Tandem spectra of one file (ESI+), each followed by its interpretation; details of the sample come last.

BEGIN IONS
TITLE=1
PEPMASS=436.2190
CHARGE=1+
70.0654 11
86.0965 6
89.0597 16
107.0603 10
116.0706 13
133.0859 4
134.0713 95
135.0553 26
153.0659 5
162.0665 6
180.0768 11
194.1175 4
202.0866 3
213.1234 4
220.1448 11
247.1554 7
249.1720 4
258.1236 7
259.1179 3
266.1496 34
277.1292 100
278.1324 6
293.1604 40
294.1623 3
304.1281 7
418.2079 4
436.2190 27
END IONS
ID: Ion C20H30N5O6+, likely [M+H]+ of C20H29N5O6; structure open. Confidence 0.90. Observed at 174 s.
Fragment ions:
- 70.0654 C4H8N+
- 86.0965 C5H12N+
- 89.0597 C4H9O2+
- 107.0603 C6H7N2+
- 116.0706 C5H10NO2+
- 134.0713 C7H8N3+
- 135.0553 C7H7N2O+
- 153.0659 C7H9N2O2+
- 162.0665 C8H8N3O+
- 180.0768 C8H10N3O2+
- 194.1175 C11H16NO2+
- 213.1234 C10H17N2O3+
- 220.1448 C12H18N3O+
- 247.1554 C13H19N4O+
- 258.1236 C14H16N3O2+
- 266.1496 C13H20N3O3+
- 277.1292 C13H17N4O3+
- 293.1604 C14H21N4O3+
- 304.1281 C15H18N3O4+
- 436.2190 precursor

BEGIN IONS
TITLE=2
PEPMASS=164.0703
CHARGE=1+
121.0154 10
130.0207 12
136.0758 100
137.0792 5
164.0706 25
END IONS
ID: The ion is C9H10NO2+. Confidence 0.99. Observed at 170 s.
Fragment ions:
- 136.0758 C8H10NO+
- 164.0706 precursor

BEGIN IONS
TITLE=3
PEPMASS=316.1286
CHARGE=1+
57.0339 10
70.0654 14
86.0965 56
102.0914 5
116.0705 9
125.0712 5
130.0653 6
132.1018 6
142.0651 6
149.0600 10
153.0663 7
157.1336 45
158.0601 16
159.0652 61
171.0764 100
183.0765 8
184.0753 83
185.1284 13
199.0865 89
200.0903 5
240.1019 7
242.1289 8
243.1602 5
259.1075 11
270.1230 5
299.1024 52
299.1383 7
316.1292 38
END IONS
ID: C16H18N3O4+ fits the precursor and fragments; [M+H]+ of C16H17N3O4. Structure not assigned. Observed at 171 s.
Fragment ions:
- 57.0339 C3H5O+
- 70.0654 C4H8N+
- 86.0965 C5H12N+
- 102.0914 C5H12NO+
- 116.0705 C5H10NO2+
- 125.0712 C6H9N2O+
- 130.0653 C9H8N+
- 142.0651 C10H8N+
- 149.0600 C9H9O2+
- 153.0663 C7H9N2O2+
- 158.0601 C10H8NO+
- 159.0652 C7H11O4+
- 171.0764 C7H11N2O3+
- 183.0765 C8H11N2O3+
- 184.0753 C12H10NO+
- 199.0865 C12H11N2O+
- 240.1019 C15H14NO2+
- 242.1289 C14H16N3O+
- 259.1075 C14H15N2O3+
- 270.1230 C15H16N3O2+
- 299.1024 C16H15N2O4+
- 316.1292 precursor

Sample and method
Sample origin: Homo sapiens
MS platform: Q Exactive
Study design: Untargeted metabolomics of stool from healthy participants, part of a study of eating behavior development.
Clinical group: healthy
Method: C18 RP-UHPLC, Q Exactive, positive mode
Extract: ethanol-water (9:1)
Material: stool
Study: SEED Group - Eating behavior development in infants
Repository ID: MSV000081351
